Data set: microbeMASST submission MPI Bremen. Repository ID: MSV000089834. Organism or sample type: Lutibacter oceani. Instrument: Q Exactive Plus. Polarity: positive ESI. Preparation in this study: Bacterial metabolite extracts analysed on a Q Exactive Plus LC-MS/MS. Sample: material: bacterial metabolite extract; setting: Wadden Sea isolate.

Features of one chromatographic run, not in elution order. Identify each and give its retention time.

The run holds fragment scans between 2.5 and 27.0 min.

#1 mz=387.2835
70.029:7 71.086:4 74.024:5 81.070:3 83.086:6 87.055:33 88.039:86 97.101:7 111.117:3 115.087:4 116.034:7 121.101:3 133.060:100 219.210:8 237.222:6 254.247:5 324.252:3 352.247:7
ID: Likely formula C20H38N2O5 ([M+H]+, ion C20H39N2O5+). Likely class: Carboxylic acids and derivatives. Confidence 0.98. tR 19.03 min.
Peaks:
- m/z 352.247 C20H34NO4+ loss of H2O + NH3
- m/z 254.247 C16H32NO+ loss of C4H7NO4
- m/z 237.222 C16H29O+ loss of C4H10N2O4
- m/z 219.210 C16H27+ loss of C4H12N2O5
- m/z 133.060 C4H9N2O3+
- m/z 116.034 C4H6NO3+
- m/z 97.101 C7H13+
- m/z 88.039 C3H6NO2+
- m/z 87.055 C3H7N2O+
- m/z 83.086 C6H11+
- m/z 74.024 C2H4NO2+
- m/z 70.029 C3H4NO+

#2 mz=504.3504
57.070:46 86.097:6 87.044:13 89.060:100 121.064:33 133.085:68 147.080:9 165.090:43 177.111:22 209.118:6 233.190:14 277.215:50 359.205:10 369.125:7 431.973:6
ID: Likely formula C26H46O8 ([M+NH4]+, ion C26H50NO8+). Confidence 0.99. tR 20.40 min.
Candidates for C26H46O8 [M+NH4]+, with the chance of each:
- CC(C)(C)CC(C)(C)c1ccc(OCCOCCOCCOCCOCCOCCOO)cc1 (in silico) (13%)
- none of these (87%)
Peaks:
- m/z 359.205 C18H31O7+ loss of C8H19NO
- m/z 277.215 C18H29O2+
- m/z 233.190 C16H25O+
- m/z 209.118 C12H17O3+
- m/z 177.111 C8H17O4+
- m/z 165.090 C10H13O2+
- m/z 147.080 C10H11O+
- m/z 133.085 C6H13O3+
- m/z 121.064 C8H9O+
- m/z 89.060 C4H9O2+
- m/z 87.044 C4H7O2+
- m/z 57.070 C4H9+

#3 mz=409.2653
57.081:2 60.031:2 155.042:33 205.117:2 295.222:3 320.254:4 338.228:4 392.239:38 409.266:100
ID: Likely formula C20H38N2O5 ([M+Na]+, ion C20H38N2NaO5+). Likely class: Carboxylic acids and derivatives. Confidence 0.99. tR 19.06 min.
Candidates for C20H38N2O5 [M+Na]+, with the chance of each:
- 3-hydroxyhexadecanoyl asparagine, CCCCCCCCCCCCCC(O)CC(=O)NC(CC(N)=O)C(=O)O (in silico) (16%)
- NC(=O)CC(NC(=O)CCCCCCCCCCCCCCCO)C(=O)O (in silico) (4%)
- CCCCCCCCCCCCC(O)CCC(=O)NC(CC(N)=O)C(=O)O (in silico) (3%)
- none of these (77%)
Peaks:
- m/z 409.266 C20H38N2NaO5+ precursor
- m/z 392.239 C20H35NNaO5+ loss of NH3
- m/z 338.228 C17H33NNaO4+ loss of C3H5NO
- m/z 320.254 C18H35NNaO2+ loss of C2H3NO3
- m/z 295.222 C13H31N2O5+ loss of C7H7Na
- m/z 155.042 C4H8N2NaO3+

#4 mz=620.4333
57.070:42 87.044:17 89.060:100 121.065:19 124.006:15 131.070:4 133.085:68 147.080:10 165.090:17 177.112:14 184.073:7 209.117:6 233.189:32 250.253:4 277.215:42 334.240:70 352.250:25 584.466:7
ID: Likely formula C32H58O10 ([M+NH4]+, ion C32H62NO10+). Confidence 0.95. tR 20.06 min.
Candidates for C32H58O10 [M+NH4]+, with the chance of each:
- Igepal CA, CC(C)(C)CC(C)(C)c1ccc(OCCOCCOCCOCCOCCOCCOCCOCCOCCO)cc1 (48%)
- CCCCCCCCc1ccc(OCCOCCOCCOCCOCCOCCOCCOCCOCCO)cc1 (10%)
- none of these (42%)
Peaks:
- m/z 277.215 C18H29O2+
- m/z 250.253 C17H32N+
- m/z 233.189 C16H25O+
- m/z 209.117 C12H17O3+
- m/z 177.112 C8H17O4+
- m/z 165.090 C10H13O2+
- m/z 147.080 C10H11O+
- m/z 133.085 C6H13O3+
- m/z 131.070 C6H11O3+
- m/z 121.065 C8H9O+
- m/z 89.060 C4H9O2+
- m/z 87.044 C4H7O2+
- m/z 57.070 C4H9+

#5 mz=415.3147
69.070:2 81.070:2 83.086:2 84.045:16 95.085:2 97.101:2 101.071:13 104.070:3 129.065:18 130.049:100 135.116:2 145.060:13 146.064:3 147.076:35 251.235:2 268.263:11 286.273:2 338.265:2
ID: Likely formula C22H42N2O5 ([M+H]+, ion C22H43N2O5+). Confidence 0.98. tR 19.92 min.
Candidates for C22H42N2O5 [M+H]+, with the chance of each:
- CCCCCCCCCCCCCCC(O)CC(=O)NC(CCC(N)=O)C(=O)O (in silico) (14%)
- none of these (86%)
Peaks:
- m/z 268.263 C17H34NO+ loss of C5H9NO4
- m/z 147.076 C5H11N2O3+
- m/z 145.060 C5H9N2O3+
- m/z 130.049 C5H8NO3+
- m/z 129.065 C5H9N2O2+
- m/z 101.071 C4H9N2O+
- m/z 84.045 C4H6NO+

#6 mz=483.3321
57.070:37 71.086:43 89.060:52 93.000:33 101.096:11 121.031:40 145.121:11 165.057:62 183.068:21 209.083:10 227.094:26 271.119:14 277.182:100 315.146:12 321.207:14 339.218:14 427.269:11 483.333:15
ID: The ion is C24H51O7S+. Another ion of the same compound would help confirm this. Confidence 0.92. tR 19.63 min.
Peaks:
- m/z 483.333 C24H51O7S+ precursor
- m/z 339.218 C16H35O5S+ loss of C8H16O2
- m/z 315.146 C12H27O7S+ loss of C12H24
- m/z 277.182 C14H29O3S+
- m/z 227.094 C8H19O5S+
- m/z 183.068 C6H15O4S+
- m/z 165.057 C6H13O3S+
- m/z 145.121 C8H17O2+
- m/z 121.031 C4H9O2S+
- m/z 101.096 C6H13O+
- m/z 93.000 C2H5O2S+
- m/z 71.086 C5H11+
- m/z 57.070 C4H9+

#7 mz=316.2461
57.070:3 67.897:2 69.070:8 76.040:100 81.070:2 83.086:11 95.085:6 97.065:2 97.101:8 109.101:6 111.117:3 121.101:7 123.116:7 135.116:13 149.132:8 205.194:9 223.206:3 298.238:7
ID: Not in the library, but it fragments like 3-hydroxytetradecanoyl glycine (CCCCCCCCCCCC(O)CC(=O)NCC(=O)O) offset by +14.0157 = +CH2. 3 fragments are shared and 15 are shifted. So [M+H]+ of C17H33NO4. Probably one more CH2 (methylated form or homolog); the site is not known. tR 19.23 min.
Peaks:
- m/z 298.238 C17H32NO3+ loss of H2O
- m/z 223.206 C15H27O+ loss of C2H7NO3
- m/z 205.194 C15H25+ loss of C2H9NO4
- m/z 149.132 C11H17+ loss of C6H17NO4
- m/z 135.116 C10H15+ loss of C7H19NO4
- m/z 123.116 C9H15+ loss of C8H19NO4
- m/z 121.101 C9H13+ loss of C8H21NO4
- m/z 111.117 C8H15+
- m/z 109.101 C8H13+
- m/z 97.101 C7H13+
- m/z 97.065 C6H9O+
- m/z 95.085 C7H11+
- m/z 83.086 C6H11+
- m/z 81.070 C6H9+
- m/z 76.040 C2H6NO2+
- m/z 69.070 C5H9+
- m/z 57.070 C4H9+

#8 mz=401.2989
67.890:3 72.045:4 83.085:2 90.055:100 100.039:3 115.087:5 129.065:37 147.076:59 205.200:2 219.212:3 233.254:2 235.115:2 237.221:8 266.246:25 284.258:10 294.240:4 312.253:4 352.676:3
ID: Likely formula C21H40N2O5 ([M+H]+, ion C21H41N2O5+). Likely class: Carboxylic acids and derivatives. Confidence 0.98. tR 19.46 min.
Candidates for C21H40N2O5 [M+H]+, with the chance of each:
- CCCCCCCCCCCCCC(O)CC(=O)NCC(=O)NC(C)C(=O)O (in silico) (14%)
- none of these (86%)
Peaks:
- m/z 312.253 C18H34NO3+ loss of C3H7NO2
- m/z 284.258 C17H34NO2+ loss of C4H7NO3
- m/z 266.246 C17H32NO+ loss of C4H9NO4
- m/z 237.221 C16H29O+ loss of C5H12N2O4
- m/z 147.076 C5H11N2O3+
- m/z 129.065 C5H9N2O2+
- m/z 115.087 C5H11N2O+
- m/z 90.055 C3H8NO2+

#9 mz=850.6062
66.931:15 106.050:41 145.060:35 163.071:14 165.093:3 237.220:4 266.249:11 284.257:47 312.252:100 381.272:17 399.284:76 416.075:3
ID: Likely formula C21H40N2O6 ([2M+NH4]+, ion C42H84N5O12+). Likely class: Carboxylic acids and derivatives. Another ion of the same compound would help confirm this. Confidence 0.90. tR 18.94 min.
Peaks:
- m/z 399.284 C21H39N2O5+
- m/z 284.257 C17H34NO2+
- m/z 266.249 C17H32NO+
- m/z 163.071 C5H11N2O4+
- m/z 145.060 C5H9N2O3+
- m/z 106.050 C3H8NO3+

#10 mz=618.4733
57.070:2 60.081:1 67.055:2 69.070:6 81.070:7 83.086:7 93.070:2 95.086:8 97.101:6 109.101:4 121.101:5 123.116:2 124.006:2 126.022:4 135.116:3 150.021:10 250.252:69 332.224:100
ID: The ion is C34H68NO6S+. Likely class: Fatty Acyls. Confidence 0.99. tR 20.18 min.
Peaks:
- m/z 332.224 C17H34NO3S+
- m/z 250.252 C17H32N+
- m/z 150.021 C4H8NO3S+
- m/z 126.022 C2H8NO3S+
- m/z 121.101 C9H13+
- m/z 109.101 C8H13+
- m/z 97.101 C7H13+
- m/z 95.086 C7H11+
- m/z 83.086 C6H11+
- m/z 81.070 C6H9+
- m/z 69.070 C5H9+

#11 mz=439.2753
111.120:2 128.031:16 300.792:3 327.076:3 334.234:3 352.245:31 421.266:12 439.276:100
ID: Likely formula C21H40N2O6 ([M+Na]+, ion C21H40N2NaO6+). Confidence 0.98. tR 19.28 min.
Candidates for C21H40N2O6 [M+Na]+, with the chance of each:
- CCCCCCCCCCCCCC(O)CC(=O)NCC(=O)NC(CO)C(=O)O (in silico) (7%)
- CC(C)CCCCCCCCCCC(O)CC(=O)NCC(=O)NC(CO)C(=O)O (in silico) (5%)
- none of these (88%)
Peaks:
- m/z 439.276 C21H40N2NaO6+ precursor
- m/z 421.266 C21H38N2NaO5+ loss of H2O
- m/z 352.245 C18H35NNaO4+ loss of C3H5NO2
- m/z 334.234 C18H33NNaO3+ loss of C3H7NO3
- m/z 128.031 C3H7NNaO3+

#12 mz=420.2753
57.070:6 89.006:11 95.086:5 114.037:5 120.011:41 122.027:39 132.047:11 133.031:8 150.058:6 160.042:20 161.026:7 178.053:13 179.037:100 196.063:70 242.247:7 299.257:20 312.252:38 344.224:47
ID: Likely formula C21H41NO5S ([M+H]+, ion C21H42NO5S+). Likely class: Carboxylic acids and derivatives. Confidence 0.93. tR 20.42 min.
Candidates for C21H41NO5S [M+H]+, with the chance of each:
- CCCCCCCCCCCCCCC(=O)NC(CSCC(O)CO)C(=O)O (in silico) (23%)
- none of these (77%)
Peaks:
- m/z 344.224 C18H34NO3S+ loss of C3H8O2
- m/z 312.252 C18H34NO3+ loss of C3H8O2S
- m/z 299.257 C18H35O3+ loss of C3H7NO2S
- m/z 242.247 C15H32NO+ loss of C6H10O4S
- m/z 196.063 C6H14NO4S+
- m/z 179.037 C6H11O4S+
- m/z 178.053 C6H12NO3S+
- m/z 161.026 C6H9O3S+
- m/z 160.042 C6H10NO2S+
- m/z 150.058 C5H12NO2S+
- m/z 133.031 C5H9O2S+
- m/z 132.047 C5H10NOS+
- m/z 122.027 C3H8NO2S+
- m/z 120.011 C3H6NO2S+
- m/z 114.037 C5H8NS+
- m/z 95.086 C7H11+
- m/z 89.006 C3H5OS+
- m/z 57.070 C4H9+

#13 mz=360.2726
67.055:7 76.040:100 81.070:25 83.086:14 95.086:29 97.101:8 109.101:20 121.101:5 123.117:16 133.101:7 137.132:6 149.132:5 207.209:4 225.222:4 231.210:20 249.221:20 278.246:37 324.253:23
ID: Likely formula C19H37NO5 ([M+H]+, ion C19H38NO5+). Confidence 1.00. tR 19.09 min.
Peaks:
- m/z 324.253 C19H34NO3+ loss of 2 H2O
- m/z 249.221 C17H29O+ loss of C2H9NO4
- m/z 231.210 C17H27+ loss of C2H11NO5
- m/z 225.222 C15H29O+ loss of C4H9NO4
- m/z 149.132 C11H17+
- m/z 137.132 C10H17+
- m/z 133.101 C10H13+
- m/z 123.117 C9H15+
- m/z 121.101 C9H13+
- m/z 109.101 C8H13+
- m/z 97.101 C7H13+
- m/z 95.086 C7H11+
- m/z 83.086 C6H11+
- m/z 81.070 C6H9+
- m/z 76.040 C2H6NO2+
- m/z 67.055 C5H7+

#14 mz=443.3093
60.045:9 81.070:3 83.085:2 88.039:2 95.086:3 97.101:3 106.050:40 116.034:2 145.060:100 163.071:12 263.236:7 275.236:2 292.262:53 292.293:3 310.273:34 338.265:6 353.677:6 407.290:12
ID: Likely formula C23H42N2O6 ([M+H]+, ion C23H43N2O6+). Likely class: Carboxylic acids and derivatives. Confidence 0.93. tR 19.52 min.
Peaks:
- m/z 407.290 C23H39N2O4+ loss of 2 H2O
- m/z 310.273 C19H36NO2+ loss of C4H7NO4
- m/z 292.262 C19H34NO+ loss of C4H9NO5
- m/z 263.236 C18H31O+ loss of C5H12N2O5
- m/z 163.071 C5H11N2O4+
- m/z 145.060 C5H9N2O3+
- m/z 106.050 C3H8NO3+
- m/z 60.045 C2H6NO+

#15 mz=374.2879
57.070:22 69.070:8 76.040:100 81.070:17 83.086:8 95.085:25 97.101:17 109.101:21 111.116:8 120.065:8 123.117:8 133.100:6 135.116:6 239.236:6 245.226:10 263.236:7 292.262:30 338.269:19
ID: The ion is C20H40NO5+. Confidence 0.91. tR 19.97 min.
Peaks:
- m/z 338.269 C20H36NO3+ loss of 2 H2O
- m/z 292.262 C19H34NO+ loss of CH6O4
- m/z 263.236 C18H31O+ loss of C2H9NO4
- m/z 245.226 C18H29+ loss of C2H11NO5
- m/z 239.236 C16H31O+ loss of C4H9NO4
- m/z 135.116 C10H15+
- m/z 133.100 C10H13+
- m/z 123.117 C9H15+
- m/z 120.065 C4H10NO3+
- m/z 111.116 C8H15+
- m/z 109.101 C8H13+
- m/z 97.101 C7H13+
- m/z 95.085 C7H11+
- m/z 83.086 C6H11+
- m/z 81.070 C6H9+
- m/z 76.040 C2H6NO2+
- m/z 69.070 C5H9+
- m/z 57.070 C4H9+

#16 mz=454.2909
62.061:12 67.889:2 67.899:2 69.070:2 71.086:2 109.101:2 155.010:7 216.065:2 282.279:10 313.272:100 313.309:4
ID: Level 3: LPE 16:0 | C21H44NO7P | [M+H]+. tR 19.42 min.
Peaks:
- m/z 313.272 C19H37O3+ loss of C2H8NO4P
- m/z 282.279 C18H36NO+ loss of C3H9O6P
- m/z 155.010 C3H8O5P+
- m/z 62.061 C2H8NO+

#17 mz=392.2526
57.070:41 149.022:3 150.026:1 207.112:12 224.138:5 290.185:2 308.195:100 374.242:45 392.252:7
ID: Ion formula probably C21H34N3O4+. Confidence 0.75. tR 18.94 min.
Peaks:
- m/z 392.252 C21H34N3O4+ precursor
- m/z 374.242 C21H32N3O3+ loss of H2O
- m/z 308.195 C16H26N3O3+ loss of C5H8O
- m/z 224.138 C11H18N3O2+ loss of C10H16O2
- m/z 207.112 C11H15N2O2+ loss of C10H19NO2
- m/z 57.070 C4H9+

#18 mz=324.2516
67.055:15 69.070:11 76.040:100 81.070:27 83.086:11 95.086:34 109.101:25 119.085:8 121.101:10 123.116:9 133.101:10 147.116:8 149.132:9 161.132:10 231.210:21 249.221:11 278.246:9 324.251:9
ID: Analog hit: FA 17:2 amide of alanine | [M+H]+ | delta -14.0157 | -CH2. 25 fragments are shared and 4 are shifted. So [M+H]+ of C19H33NO3. Most simply one CH2 fewer (demethylated form or lower homolog), position undetermined. tR 20.23 min.
Peaks:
- m/z 324.251 C19H34NO3+ precursor
- m/z 249.221 C17H29O+ loss of C2H5NO2
- m/z 231.210 C17H27+ loss of C2H7NO3
- m/z 161.132 C12H17+ loss of C7H17NO3
- m/z 149.132 C11H17+ loss of C8H17NO3
- m/z 147.116 C11H15+ loss of C8H19NO3
- m/z 133.101 C10H13+ loss of C9H21NO3
- m/z 123.116 C9H15+
- m/z 121.101 C9H13+
- m/z 119.085 C9H11+
- m/z 109.101 C8H13+
- m/z 95.086 C7H11+
- m/z 83.086 C6H11+
- m/z 81.070 C6H9+
- m/z 76.040 C2H6NO2+
- m/z 69.070 C5H9+
- m/z 67.055 C5H7+

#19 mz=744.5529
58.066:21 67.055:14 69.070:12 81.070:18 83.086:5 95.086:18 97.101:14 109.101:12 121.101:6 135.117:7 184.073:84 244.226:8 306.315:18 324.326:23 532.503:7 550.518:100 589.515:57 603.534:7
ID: The ion is C41H79NO8P+. Likely class: Glycerophospholipids. Confidence 0.99. tR 19.11 min.
Peaks:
- m/z 603.534 C39H71O4+ loss of C2H8NO4P
- m/z 550.518 C35H68NO3+ loss of C6H11O5P
- m/z 324.326 C21H42NO+
- m/z 306.315 C21H40N+
- m/z 244.226 C14H30NO2+
- m/z 184.073 C5H15NO4P+
- m/z 135.117 C10H15+
- m/z 121.101 C9H13+
- m/z 109.101 C8H13+
- m/z 97.101 C7H13+
- m/z 95.086 C7H11+
- m/z 83.086 C6H11+
- m/z 81.070 C6H9+
- m/z 69.070 C5H9+
- m/z 67.055 C5H7+
- m/z 58.066 C3H8N+

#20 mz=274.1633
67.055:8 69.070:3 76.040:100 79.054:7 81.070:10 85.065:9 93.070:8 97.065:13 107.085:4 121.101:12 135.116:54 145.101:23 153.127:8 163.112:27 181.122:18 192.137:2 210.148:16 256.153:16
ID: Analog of 3-hydroxydecanoyl glycine (CCCCCCCC(O)CC(=O)NCC(=O)O); mass difference +27.9949, +CO. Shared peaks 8, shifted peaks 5. Likely C13H23NO5, observed as [M+H]+. The scaffold is a hypothesis. tR 20.23 min.
Peaks:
- m/z 256.153 C13H22NO4+ loss of H2O
- m/z 210.148 C12H20NO2+ loss of CH2O2 + H2O
- m/z 181.122 C11H17O2+ loss of C2H7NO3
- m/z 163.112 C11H15O+ loss of C2H9NO4
- m/z 153.127 C10H17O+ loss of C3H7NO4
- m/z 135.116 C10H15+ loss of C3H9NO5
- m/z 107.085 C8H11+ loss of C5H13NO5
- m/z 97.065 C6H9O+ loss of C7H15NO4
- m/z 93.070 C7H9+ loss of C6H15NO5
- m/z 85.065 C5H9O+ loss of C8H15NO4
- m/z 81.070 C6H9+ loss of C7H15NO5
- m/z 79.054 C6H7+ loss of C7H17NO5
- m/z 76.040 C2H6NO2+ loss of C11H18O3
- m/z 69.070 C5H9+
- m/z 67.055 C5H7+

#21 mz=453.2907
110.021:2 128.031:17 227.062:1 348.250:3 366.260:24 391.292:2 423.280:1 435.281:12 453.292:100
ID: Likely formula C22H42N2O6 ([M+Na]+, ion C22H42N2NaO6+). Likely class: Carboxylic acids and derivatives. Confidence 1.00. tR 20.11 min.
Candidates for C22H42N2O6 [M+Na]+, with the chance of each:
- N-3-hydroxy-13-methyl-hexadecanoyl glycyl-serine, CC(C)CCCCCCCCCCCC(O)CC(=O)NCC(=O)NC(CO)C(=O)O (44%)
- CCCCCCCCCCCCCCC(O)CC(=O)NCC(=O)NC(CO)C(=O)O (in silico) (5%)
- none of these (51%)
Peaks:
- m/z 453.292 C22H42N2NaO6+ precursor
- m/z 435.281 C22H40N2NaO5+ loss of H2O
- m/z 391.292 C21H40N2NaO3+ loss of CH2O3
- m/z 366.260 C19H37NNaO4+ loss of C3H5NO2
- m/z 348.250 C19H35NNaO3+ loss of C3H7NO3
- m/z 128.031 C3H7NNaO3+
- m/z 110.021 C3H5NNaO2+

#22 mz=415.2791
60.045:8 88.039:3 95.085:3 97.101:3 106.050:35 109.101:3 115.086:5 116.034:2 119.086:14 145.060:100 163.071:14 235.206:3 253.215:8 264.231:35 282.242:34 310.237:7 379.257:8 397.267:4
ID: Likely formula C21H38N2O6 ([M+H]+, ion C21H39N2O6+). Likely class: Carboxylic acids and derivatives. Confidence 0.93. tR 18.98 min.
Candidates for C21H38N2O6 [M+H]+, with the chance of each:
- CCCCCCC=CCCCCCC(O)CC(=O)NCC(=O)NC(CO)C(=O)O (in silico) (12%)
- none of these (88%)
Peaks:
- m/z 397.267 C21H37N2O5+ loss of H2O
- m/z 379.257 C21H35N2O4+ loss of 2 H2O
- m/z 310.237 C18H32NO3+ loss of C3H7NO3
- m/z 282.242 C17H32NO2+ loss of C4H7NO4
- m/z 264.231 C17H30NO+ loss of C4H9NO5
- m/z 253.215 C16H29O2+ loss of C5H10N2O4
- m/z 163.071 C5H11N2O4+
- m/z 145.060 C5H9N2O3+
- m/z 119.086 C9H11+
- m/z 115.086 C5H11N2O+
- m/z 106.050 C3H8NO3+
- m/z 60.045 C2H6NO+

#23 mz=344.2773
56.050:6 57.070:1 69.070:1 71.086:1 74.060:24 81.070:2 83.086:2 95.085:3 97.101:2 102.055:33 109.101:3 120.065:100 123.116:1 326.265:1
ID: The ion is C19H38NO4+. Confidence 1.00. tR 19.15 min.
Peaks:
- m/z 120.065 C4H10NO3+
- m/z 102.055 C4H8NO2+
- m/z 74.060 C3H8NO+
- m/z 56.050 C3H6N+

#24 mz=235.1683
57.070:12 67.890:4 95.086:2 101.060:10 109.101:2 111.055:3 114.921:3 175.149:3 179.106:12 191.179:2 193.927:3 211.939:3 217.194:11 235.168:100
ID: Likely formula C15H22O2 ([M+H]+, ion C15H23O2+). Confidence 0.95. tR 19.87 min.
Candidates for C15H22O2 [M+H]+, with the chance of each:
- 3,5-Ditert-butyl-4-hydroxybenzaldehyde, CC(C)(C)c1cc(C=O)cc(C(C)(C)C)c1O (41%)
- 3,5-Di-tert-butylsalicylaldehyde, CC(C)(C)c1cc(C=O)c(O)c(C(C)(C)C)c1 (7%)
- none of these (52%)
Peaks:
- m/z 235.168 C15H23O2+ precursor
- m/z 191.179 C14H23+ loss of CO2
- m/z 179.106 C11H15O2+ loss of C4H8
- m/z 175.149 C13H19+ loss of C2H4O2
- m/z 109.101 C8H13+ loss of C7H10O2
- m/z 101.060 C5H9O2+ loss of C10H14
- m/z 95.086 C7H11+ loss of C8H12O2
- m/z 57.070 C4H9+ loss of C11H14O2

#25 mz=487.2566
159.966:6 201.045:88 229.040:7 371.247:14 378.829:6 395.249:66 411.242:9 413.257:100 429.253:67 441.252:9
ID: Ion formula probably C30H35N2O4+. Confidence 0.51. tR 18.96 min.
Peaks:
- m/z 441.252 C29H33N2O2+ loss of CH2O2
- m/z 429.253 C28H33N2O2+ loss of C2H2O2
- m/z 413.257 C28H33N2O+ loss of C2H2O3
- m/z 411.242 C28H31N2O+ loss of C2H4O3
- m/z 395.249 C28H31N2+ loss of C2H4O4
- m/z 371.247 C26H31N2+ loss of C4H4O4
